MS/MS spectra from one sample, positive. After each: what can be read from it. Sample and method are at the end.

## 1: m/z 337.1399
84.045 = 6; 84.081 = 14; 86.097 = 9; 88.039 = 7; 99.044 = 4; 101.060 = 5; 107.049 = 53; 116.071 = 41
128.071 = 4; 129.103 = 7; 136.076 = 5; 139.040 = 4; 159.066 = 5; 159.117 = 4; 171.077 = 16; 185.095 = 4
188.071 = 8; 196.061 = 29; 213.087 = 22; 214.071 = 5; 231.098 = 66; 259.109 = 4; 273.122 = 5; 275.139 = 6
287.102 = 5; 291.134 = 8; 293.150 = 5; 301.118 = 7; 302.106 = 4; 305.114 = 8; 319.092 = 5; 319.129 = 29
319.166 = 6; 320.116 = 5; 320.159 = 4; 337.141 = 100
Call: Likely formula C16H20N2O6 ([M+H]+, ion C16H21N2O6+). Class: Carboxylic acids and derivatives. Observed at 2.4 min.
Annotated peaks: 337.141 precursor; 319.129 C16H19N2O5+ (H2O lost); 305.114 C15H17N2O5+ (CH4O lost); 301.118 C16H17N2O4+ (2 H2O lost); 293.150 C15H21N2O4+ (CO2 lost); 291.134 C15H19N2O4+ (CH2O2 lost); 287.102 C15H15N2O4+ (CH6O2 lost); 275.139 C15H19N2O3+ (CH2O3 lost); 259.109 C14H15N2O3+ (C2H6O3 lost); 231.098 C9H15N2O5+; 214.071 C9H12NO5+; 213.087 C9H13N2O4+; 196.061 C9H10NO4+; 188.071 C11H10NO2+; 171.077 C7H11N2O3+; 159.117 C12H15+; 159.066 C7H11O4+; 139.040 C7H7O3+; 136.076 C8H10NO+; 129.103 C6H13N2O+; 128.071 C6H10NO2+; 116.071 C5H10NO2+; 107.049 C7H7O+; 101.060 C5H9O2+; 99.044 C5H7O2+; 88.039 C3H6NO2+; 86.097 C5H12N+; 84.081 C5H10N+; 84.045 C4H6NO+

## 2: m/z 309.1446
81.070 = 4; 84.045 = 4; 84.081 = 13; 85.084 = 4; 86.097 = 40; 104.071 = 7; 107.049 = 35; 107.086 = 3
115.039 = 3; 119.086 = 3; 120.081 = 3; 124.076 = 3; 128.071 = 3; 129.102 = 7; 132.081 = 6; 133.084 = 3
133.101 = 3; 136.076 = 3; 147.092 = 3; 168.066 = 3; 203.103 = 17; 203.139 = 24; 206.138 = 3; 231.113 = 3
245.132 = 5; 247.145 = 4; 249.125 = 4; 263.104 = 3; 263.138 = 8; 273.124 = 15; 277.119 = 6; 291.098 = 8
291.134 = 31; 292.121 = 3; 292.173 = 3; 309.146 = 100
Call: Likely formula C15H20N2O5 ([M+H]+, ion C15H21N2O5+). Observed at 2.4 min.
Annotated peaks: 309.146 precursor; 291.134 C15H19N2O4+ (H2O lost); 277.119 C14H17N2O4+ (CH4O lost); 273.124 C15H17N2O3+ (2 H2O lost); 263.104 C13H15N2O4+ (C2H6O lost); 247.145 C14H19N2O2+ (CH2O3 lost); 231.113 C13H15N2O2+ (C2H6O3 lost); 203.103 C8H15N2O4+; 168.066 C8H10NO3+; 147.092 C9H11N2+; 136.076 C8H10NO+; 133.101 C10H13+; 132.081 C9H10N+; 129.102 C6H13N2O+; 128.071 C6H10NO2+; 124.076 C7H10NO+; 120.081 C8H10N+; 119.086 C9H11+; 115.039 C5H7O3+; 107.086 C8H11+; 107.049 C7H7O+; 104.071 C4H10NO2+; 86.097 C5H12N+; 84.081 C5H10N+; 84.045 C4H6NO+; 81.070 C6H9+

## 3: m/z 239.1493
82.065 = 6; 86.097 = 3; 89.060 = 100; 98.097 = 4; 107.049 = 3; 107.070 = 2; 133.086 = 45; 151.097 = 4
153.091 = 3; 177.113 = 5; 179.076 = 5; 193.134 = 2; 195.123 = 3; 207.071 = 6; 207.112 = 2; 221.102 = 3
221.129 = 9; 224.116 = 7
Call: Ion formula C10H23O6+; adduct and structure open. Possibly formed in the source. Observed at 2.5 min.
Annotated peaks: 177.113 C8H17O4+ (C2H6O2 lost); 133.086 C6H13O3+; 89.060 C4H9O2+

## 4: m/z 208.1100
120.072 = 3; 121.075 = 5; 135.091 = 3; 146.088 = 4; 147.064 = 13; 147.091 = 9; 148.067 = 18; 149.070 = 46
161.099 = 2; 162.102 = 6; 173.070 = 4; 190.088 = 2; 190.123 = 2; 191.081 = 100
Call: No annotation. Observed at 2.5 min.

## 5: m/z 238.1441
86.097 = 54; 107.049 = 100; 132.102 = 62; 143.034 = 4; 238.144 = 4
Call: Likely formula C13H19NO3 ([M+H]+, ion C13H20NO3+). Observed at 2.5 min.
Annotated peaks: 238.144 precursor; 132.102 C6H14NO2+; 107.049 C7H7O+; 86.097 C5H12N+

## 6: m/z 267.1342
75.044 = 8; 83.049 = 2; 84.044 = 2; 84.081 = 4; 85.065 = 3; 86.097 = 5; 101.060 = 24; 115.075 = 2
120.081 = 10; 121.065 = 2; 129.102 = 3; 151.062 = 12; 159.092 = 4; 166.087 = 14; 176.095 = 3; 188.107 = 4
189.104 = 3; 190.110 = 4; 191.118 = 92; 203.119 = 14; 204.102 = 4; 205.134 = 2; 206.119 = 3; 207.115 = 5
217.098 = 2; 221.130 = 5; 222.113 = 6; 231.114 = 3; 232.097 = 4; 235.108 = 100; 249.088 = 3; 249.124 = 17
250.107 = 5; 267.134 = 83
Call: Ion formula C13H19N2O4+; adduct and structure open. Observed at 2.6 min.
Annotated peaks: 267.134 precursor; 250.107 C13H16NO4+ (NH3 lost); 249.124 C13H17N2O3+ (H2O lost); 235.108 C12H15N2O3+ (CH4O lost); 222.113 C12H16NO3+ (CH3NO lost); 204.102 C12H14NO2+ (CH5NO2 lost); 203.119 C12H15N2O+ (CH2O2 + H2O lost); 191.118 C11H15N2O+ (C2H4O3 lost); 166.087 C9H12NO2+; 120.081 C8H10N+; 101.060 C5H9O2+; 86.097 C5H12N+; 84.081 C5H10N+; 75.044 C3H7O2+

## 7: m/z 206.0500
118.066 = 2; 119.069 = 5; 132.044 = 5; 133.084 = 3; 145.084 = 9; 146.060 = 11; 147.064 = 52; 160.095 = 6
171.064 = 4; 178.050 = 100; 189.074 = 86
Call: Unassigned. Observed at 2.6 min.

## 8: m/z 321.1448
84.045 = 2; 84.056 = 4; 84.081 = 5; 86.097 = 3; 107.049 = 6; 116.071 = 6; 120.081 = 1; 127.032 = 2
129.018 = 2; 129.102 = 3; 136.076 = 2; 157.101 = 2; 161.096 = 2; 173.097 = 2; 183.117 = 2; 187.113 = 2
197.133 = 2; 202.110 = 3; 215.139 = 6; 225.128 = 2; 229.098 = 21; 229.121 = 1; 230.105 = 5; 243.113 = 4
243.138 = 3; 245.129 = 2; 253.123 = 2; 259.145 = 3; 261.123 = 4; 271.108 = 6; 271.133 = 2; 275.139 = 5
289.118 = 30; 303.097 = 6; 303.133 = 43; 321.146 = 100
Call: Ion formula C16H21N2O5+; adduct and structure open. Observed at 2.7 min.
Annotated peaks: 321.146 precursor; 303.133 C16H19N2O4+ (H2O lost); 289.118 C15H17N2O4+ (CH4O lost); 275.139 C15H19N2O3+ (CH2O2 lost); 271.108 C15H15N2O3+ (CH6O2 lost); 261.123 C14H17N2O3+ (C2H4O2 lost); 259.145 C15H19N2O2+ (CH2O3 lost); 245.129 C14H17N2O2+ (C2H4O3 lost); 243.113 C14H15N2O2+ (C2H6O3 lost); 230.105 C13H14N2O2+•; 229.098 C13H13N2O2+ (C3H8O3 lost); 197.133 C15H17+; 183.117 C14H15+; 157.101 C12H13+; 129.102 C6H13N2O+; 129.018 C5H5O4+; 116.071 C5H10NO2+; 107.049 C7H7O+; 86.097 C5H12N+; 84.081 C5H10N+

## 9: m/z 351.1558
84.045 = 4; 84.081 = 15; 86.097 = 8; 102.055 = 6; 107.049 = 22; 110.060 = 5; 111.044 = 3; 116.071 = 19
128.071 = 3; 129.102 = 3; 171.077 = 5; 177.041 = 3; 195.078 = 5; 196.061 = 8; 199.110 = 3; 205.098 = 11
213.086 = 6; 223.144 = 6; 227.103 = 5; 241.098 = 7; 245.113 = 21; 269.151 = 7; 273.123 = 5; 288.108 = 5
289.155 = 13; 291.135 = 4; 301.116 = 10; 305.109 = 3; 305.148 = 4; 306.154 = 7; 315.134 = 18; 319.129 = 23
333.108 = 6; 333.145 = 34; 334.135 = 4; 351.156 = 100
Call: Ion formula C17H23N2O6+; adduct and structure open. Observed at 2.8 min.
Annotated peaks: 351.156 precursor; 333.145 C17H21N2O5+ (H2O lost); 319.129 C16H19N2O5+ (CH4O lost); 315.134 C17H19N2O4+ (2 H2O lost); 291.135 C15H19N2O4+ (C2H4O2 lost); 289.155 C16H21N2O3+ (CH2O3 lost); 273.123 C15H17N2O3+ (C2H6O3 lost); 269.151 C13H21N2O4+ (C4H2O2 lost); 245.113 C10H17N2O5+; 241.098 C14H13N2O2+; 227.103 C10H15N2O4+; 223.144 C12H19N2O2+; 205.098 C11H13N2O2+; 196.061 C9H10NO4+; 177.041 C6H9O6+; 171.077 C7H11N2O3+; 129.102 C6H13N2O+; 128.071 C6H10NO2+; 116.071 C5H10NO2+; 111.044 C6H7O2+; 110.060 C6H8NO+; 107.049 C7H7O+; 102.055 C4H8NO2+; 86.097 C5H12N+; 84.081 C5H10N+; 84.045 C4H6NO+

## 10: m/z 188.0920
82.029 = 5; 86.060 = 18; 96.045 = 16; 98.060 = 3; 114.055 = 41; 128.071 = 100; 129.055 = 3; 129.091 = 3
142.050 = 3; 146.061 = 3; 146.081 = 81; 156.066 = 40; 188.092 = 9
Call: Likely formula C8H13NO4 ([M+H]+, ion C8H14NO4+). Observed at 2.8 min.
Annotated peaks: 188.092 precursor; 156.066 C7H10NO3+ (CH4O lost); 146.081 C6H12NO3+ (C2H2O lost); 128.071 C6H10NO2+ (C2H4O2 lost); 114.055 C5H8NO2+ (C3H6O2 lost); 96.045 C5H6NO+ (C3H8O3 lost); 86.060 C4H8NO+; 82.029 C4H4NO+
Candidates for C8H13NO4 [M+H]+, with the chance of each: methyl (2S,4R)-1-acetyl-4-hydroxypyrrolidine-2-carboxylate, COC(=O)C1CC(O)CN1C(C)=O (9%); methyl (Z)-2-acetamido-4-methoxybut-2-enoate, COCC=C(NC(C)=O)C(=O)OC (6%); other (85%)

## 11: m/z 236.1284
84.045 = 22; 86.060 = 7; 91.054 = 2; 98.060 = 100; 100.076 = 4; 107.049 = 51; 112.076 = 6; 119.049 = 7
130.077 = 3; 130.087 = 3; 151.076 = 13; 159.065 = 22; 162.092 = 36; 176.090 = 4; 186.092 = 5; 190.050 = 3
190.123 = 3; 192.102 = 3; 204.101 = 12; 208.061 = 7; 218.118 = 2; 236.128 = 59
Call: Ion formula probably C13H18NO3+. Observed at 2.8 min.
Annotated peaks: 236.128 precursor; 186.092 C12H12NO+ (CH6O2 lost); 162.092 C10H12NO+ (C3H6O2 lost); 151.076 C9H11O2+ (C4H7NO lost); 119.049 C8H7O+; 112.076 C6H10NO+; 107.049 C7H7O+; 98.060 C5H8NO+; 86.060 C4H8NO+; 84.045 C4H6NO+

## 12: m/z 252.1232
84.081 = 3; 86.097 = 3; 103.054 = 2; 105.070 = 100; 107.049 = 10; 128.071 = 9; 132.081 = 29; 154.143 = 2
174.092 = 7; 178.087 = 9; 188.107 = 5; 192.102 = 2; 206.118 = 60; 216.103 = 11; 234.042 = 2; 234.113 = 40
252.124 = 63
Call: Likely formula C13H17NO4 ([M+H]+, ion C13H18NO4+). Observed at 2.9 min.
Annotated peaks: 252.124 precursor; 234.113 C13H16NO3+ (H2O lost); 216.103 C13H14NO2+ (2 H2O lost); 206.118 C12H16NO2+ (CH2O2 lost); 188.107 C12H14NO+ (CH2O2 + H2O lost); 178.087 C10H12NO2+ (C3H6O2 lost); 174.092 C11H12NO+ (C2H6O3 lost); 132.081 C9H10N+; 128.071 C6H10NO2+; 107.049 C7H7O+; 105.070 C8H9+
Candidates for C13H17NO4 [M+H]+, with the chance of each: 2-(2-phenylethylamino)pentanedioic acid, O=C(O)CCC(NCCc1ccccc1)C(=O)O (in silico) (10%); other (90%)

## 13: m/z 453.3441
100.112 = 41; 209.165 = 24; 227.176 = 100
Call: Ion formula C24H45N4O4+; adduct and structure open. Observed at 2.9 min.
Annotated peaks: 227.176 C12H23N2O2+; 209.165 C12H21N2O+; 100.112 C6H14N+

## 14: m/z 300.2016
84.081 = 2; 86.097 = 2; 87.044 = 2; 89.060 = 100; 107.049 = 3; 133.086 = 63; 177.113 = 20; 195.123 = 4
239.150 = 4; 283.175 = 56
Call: C12H26O7, seen as [M+NH4]+; assigned to Hexaethylene glycol, OCCOCCOCCOCCOCCOCCO. Observed at 2.9 min.
Annotated peaks: 283.175 C12H27O7+ (NH3 lost); 195.123 C8H19O5+ (piece *OCCOCCOCCOCCO); 133.086 C6H13O3+ (piece *CCOCCOCCO); 89.060 C4H9O2+ (piece *CCOCCO)
Candidates for C12H26O7 [M+NH4]+, with the chance of each: Hexaethylene glycol, OCCOCCOCCOCCOCCOCCO (95%); other (5%)

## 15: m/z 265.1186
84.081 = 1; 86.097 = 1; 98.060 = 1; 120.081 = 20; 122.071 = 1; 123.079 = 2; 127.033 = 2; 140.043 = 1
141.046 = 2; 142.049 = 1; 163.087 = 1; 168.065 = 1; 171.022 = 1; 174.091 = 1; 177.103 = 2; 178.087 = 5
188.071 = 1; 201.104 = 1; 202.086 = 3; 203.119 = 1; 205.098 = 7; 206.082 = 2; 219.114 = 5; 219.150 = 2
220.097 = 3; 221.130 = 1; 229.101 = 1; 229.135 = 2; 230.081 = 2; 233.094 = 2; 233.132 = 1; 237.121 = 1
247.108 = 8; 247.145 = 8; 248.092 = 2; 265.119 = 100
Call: Ion formula C13H17N2O4+; adduct and structure open. Observed at 2.9 min.
Annotated peaks: 265.119 precursor; 248.092 C13H14NO4+ (NH3 lost); 247.108 C13H15N2O3+ (H2O lost); 230.081 C13H12NO3+ (H2O + NH3 lost); 220.097 C12H14NO3+ (CH3NO lost); 219.114 C12H15N2O2+ (CH2O2 lost); 206.082 C11H12NO3+ (C2H5NO lost); 205.098 C11H13N2O2+ (C2H4O2 lost); 203.119 C12H15N2O+ (CH2O3 lost); 202.086 C12H12NO2+ (CH5NO2 lost); 188.071 C11H10NO2+ (C2H7NO2 lost); 178.087 C10H12NO2+ (C3H5NO2 lost); 177.103 C10H13N2O+ (C3H4O3 lost); 174.091 C11H12NO+ (C2H5NO3 lost); 163.087 C9H11N2O+; 120.081 C8H10N+; 98.060 C5H8NO+; 86.097 C5H12N+; 84.081 C5H10N+

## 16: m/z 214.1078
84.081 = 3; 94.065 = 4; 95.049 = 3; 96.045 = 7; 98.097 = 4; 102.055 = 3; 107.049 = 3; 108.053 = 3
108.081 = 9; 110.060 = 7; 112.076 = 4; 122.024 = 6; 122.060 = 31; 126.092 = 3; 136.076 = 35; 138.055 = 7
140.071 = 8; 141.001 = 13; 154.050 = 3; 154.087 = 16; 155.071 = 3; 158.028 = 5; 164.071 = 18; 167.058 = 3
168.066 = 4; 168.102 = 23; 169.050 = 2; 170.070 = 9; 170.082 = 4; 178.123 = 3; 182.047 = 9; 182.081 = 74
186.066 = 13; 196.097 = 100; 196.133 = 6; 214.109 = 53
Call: Not annotated. Observed at 3.0 min.

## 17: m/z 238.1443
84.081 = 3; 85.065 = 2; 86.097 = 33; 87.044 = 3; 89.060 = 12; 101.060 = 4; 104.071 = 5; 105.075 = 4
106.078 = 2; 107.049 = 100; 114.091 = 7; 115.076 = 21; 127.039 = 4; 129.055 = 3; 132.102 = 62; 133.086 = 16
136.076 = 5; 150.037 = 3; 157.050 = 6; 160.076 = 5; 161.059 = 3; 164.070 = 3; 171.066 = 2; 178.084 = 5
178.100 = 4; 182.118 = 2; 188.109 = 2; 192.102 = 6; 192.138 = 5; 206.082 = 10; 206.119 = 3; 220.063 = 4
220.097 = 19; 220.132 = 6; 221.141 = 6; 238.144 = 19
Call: Likely formula C13H19NO3 ([M+H]+, ion C13H20NO3+). Observed at 3.0 min.
Annotated peaks: 238.144 precursor; 192.138 C12H18NO+ (CH2O2 lost); 192.102 C11H14NO2+ (C2H6O lost); 160.076 C10H10NO+ (C3H10O2 lost); 136.076 C8H10NO+; 132.102 C6H14NO2+; 127.039 C6H7O3+; 115.076 C6H11O2+; 114.091 C6H12NO+; 107.049 C7H7O+; 104.071 C4H10NO2+; 86.097 C5H12N+

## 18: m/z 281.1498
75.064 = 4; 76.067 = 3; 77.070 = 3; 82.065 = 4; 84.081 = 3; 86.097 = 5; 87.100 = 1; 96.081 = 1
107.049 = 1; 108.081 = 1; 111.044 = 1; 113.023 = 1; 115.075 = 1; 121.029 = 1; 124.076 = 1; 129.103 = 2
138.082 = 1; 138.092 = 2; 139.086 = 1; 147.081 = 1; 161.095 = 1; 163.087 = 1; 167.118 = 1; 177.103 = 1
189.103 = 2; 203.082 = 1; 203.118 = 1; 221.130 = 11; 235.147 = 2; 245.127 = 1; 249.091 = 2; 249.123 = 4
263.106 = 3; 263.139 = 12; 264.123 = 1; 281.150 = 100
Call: Ion formula C14H21N2O4+; adduct and structure open. Observed at 3.0 min.
Annotated peaks: 281.150 precursor; 264.123 C14H18NO4+ (NH3 lost); 263.139 C14H19N2O3+ (H2O lost); 249.123 C13H17N2O3+ (CH4O lost); 203.118 C12H15N2O+ (C2H6O3 lost); 203.082 C11H11N2O2+ (C3H10O2 lost); 189.103 C11H13N2O+ (C3H8O3 lost); 177.103 C10H13N2O+; 167.118 C9H15N2O+; 163.087 C9H11N2O+; 147.081 C10H11O+; 139.086 C7H11N2O+; 138.092 C8H12NO+; 129.103 C6H13N2O+; 124.076 C7H10NO+; 121.029 C7H5O2+; 115.075 C6H11O2+; 113.023 C5H5O3+; 111.044 C6H7O2+; 108.081 C7H10N+; 107.049 C7H7O+; 96.081 C6H10N+; 86.097 C5H12N+; 84.081 C5H10N+; 82.065 C5H8N+; 77.070 C2H9N2O+
Candidates for C14H20N2O4 [M+H]+, with the chance of each: CC(=O)C(C=NCCN=CC(C(C)=O)=C(C)O)=C(C)O (19%); other (81%)

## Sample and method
Source given for the study: environmental samples
Mass spectrometer: Q Exactive
Preparation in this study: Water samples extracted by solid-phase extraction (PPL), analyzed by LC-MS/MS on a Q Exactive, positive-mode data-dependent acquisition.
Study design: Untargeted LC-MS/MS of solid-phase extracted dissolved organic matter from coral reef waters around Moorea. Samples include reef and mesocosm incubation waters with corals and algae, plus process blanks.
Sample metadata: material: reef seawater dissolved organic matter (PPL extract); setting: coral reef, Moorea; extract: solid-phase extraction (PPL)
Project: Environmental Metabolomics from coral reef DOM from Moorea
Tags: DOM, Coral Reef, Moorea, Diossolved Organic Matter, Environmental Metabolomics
